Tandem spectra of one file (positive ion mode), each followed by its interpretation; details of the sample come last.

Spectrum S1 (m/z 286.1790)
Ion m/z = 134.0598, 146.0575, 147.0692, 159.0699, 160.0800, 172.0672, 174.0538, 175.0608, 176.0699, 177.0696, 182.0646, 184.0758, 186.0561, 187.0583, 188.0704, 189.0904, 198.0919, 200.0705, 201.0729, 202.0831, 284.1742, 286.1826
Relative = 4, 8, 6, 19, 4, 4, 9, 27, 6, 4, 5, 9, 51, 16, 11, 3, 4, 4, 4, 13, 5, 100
annotation = C8H8NO+ (loss of C10H16O), -, -, -, -, -, C10H8NO2+ (loss of C8H16), -, C10H10NO2+ (loss of C8H14), -, -, C12H10NO+ (loss of C6H14O), C11H8NO2+ (loss of C7H16), -, C11H10NO2+ (loss of C7H14), C12H13O2+ (loss of C6H11N), C13H12NO+ (loss of C5H12O), C12H10NO2+ (loss of C6H14), -, -, -, C18H24NO2+ (precursor)
Result: C18H24NO2+; most likely C18H23NO2 as [M+H]+. No structure assigned. Class: Quinolines and derivatives. Confidence 0.92. Eluted at 492 s.
Ranked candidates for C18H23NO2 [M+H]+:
- 1-hydroxy-2-(non-1-en-1-yl)quinolin-4-one, CCCCCCCC=Cc1cc(=O)c2ccccc2n1O 30%
- CCCCCCCC=Cc1[nH]c2ccccc2c(=O)c1O (in silico) 12%
- other 58%

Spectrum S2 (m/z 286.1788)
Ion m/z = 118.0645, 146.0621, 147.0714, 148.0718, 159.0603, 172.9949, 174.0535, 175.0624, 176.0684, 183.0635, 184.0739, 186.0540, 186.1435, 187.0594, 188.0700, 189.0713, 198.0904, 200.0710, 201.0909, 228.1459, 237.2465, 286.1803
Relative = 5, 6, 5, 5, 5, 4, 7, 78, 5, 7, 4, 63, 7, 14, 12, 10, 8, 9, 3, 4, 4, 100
annotation = C8H8N+ (loss of C10H16O2), -, -, -, -, -, C10H8NO2+ (loss of C8H16), -, -, -, C12H10NO+ (loss of C6H14O), C11H8NO2+ (loss of C7H16), -, -, C11H10NO2+ (loss of C7H14), -, C13H12NO+ (loss of C5H12O), C12H10NO2+ (loss of C6H14), -, -, -, C18H24NO2+ (precursor)
Result: C18H24NO2+; most likely C18H23NO2 as [M+H]+. No structure assigned. Class: Quinolines and derivatives. Confidence 0.93. Eluted at 502 s.
Ranked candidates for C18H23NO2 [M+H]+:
- 1-hydroxy-2-(non-1-en-1-yl)quinolin-4-one, CCCCCCCC=Cc1cc(=O)c2ccccc2n1O 31%
- CCCCCCCC=Cc1[nH]c2ccccc2c(=O)c1O (in silico) 12%
- other 57%

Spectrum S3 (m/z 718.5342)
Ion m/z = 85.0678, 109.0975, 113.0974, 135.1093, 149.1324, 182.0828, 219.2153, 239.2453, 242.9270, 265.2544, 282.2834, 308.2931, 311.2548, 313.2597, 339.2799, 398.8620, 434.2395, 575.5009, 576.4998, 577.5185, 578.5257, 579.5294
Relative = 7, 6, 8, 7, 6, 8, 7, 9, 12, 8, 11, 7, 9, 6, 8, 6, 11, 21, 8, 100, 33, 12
annotation = -, -, C7H13O+, -, C11H17+, C9H12NO3+, -, -, -, C18H33O+, -, C20H38NO+, C19H35O3+, -, -, -, -, -, C36H66NO4+ (loss of C3H11O4P), C37H69O4+ (loss of C2H8NO4P), C33H73NO4P+ (loss of C6H4O4), -
Result: C39H77NO8P+; most likely C39H76NO8P as [M+H]+. No structure assigned. Class: Glycerophospholipids. Confidence 0.93. Eluted at 515 s.

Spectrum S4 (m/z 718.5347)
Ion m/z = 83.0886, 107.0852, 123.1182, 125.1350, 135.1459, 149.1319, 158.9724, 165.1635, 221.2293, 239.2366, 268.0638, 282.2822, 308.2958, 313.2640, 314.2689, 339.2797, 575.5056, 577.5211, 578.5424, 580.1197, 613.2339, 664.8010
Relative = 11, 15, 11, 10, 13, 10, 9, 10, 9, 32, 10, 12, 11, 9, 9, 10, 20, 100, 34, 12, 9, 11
annotation = -, C8H11+, C9H15+, -, -, C11H17+, -, C12H21+, -, C16H31O+, -, C18H36NO+, C20H38NO+, -, C18H36NO3+, -, C37H67O4+ (loss of C2H10NO4P), C37H69O4+ (loss of C2H8NO4P), -, -, -, -
Result: C39H77NO8P+; most likely C39H76NO8P as [M+H]+. No structure assigned. Class: Glycerophospholipids. Confidence 0.96. Eluted at 527 s.

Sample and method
Organism or sample type: Pseudomonas aeruginosa
Mass spectrometer: microTOF LC
Genotype: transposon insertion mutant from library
Extract: ethyl acetate/methanol
Strain: PA14
Data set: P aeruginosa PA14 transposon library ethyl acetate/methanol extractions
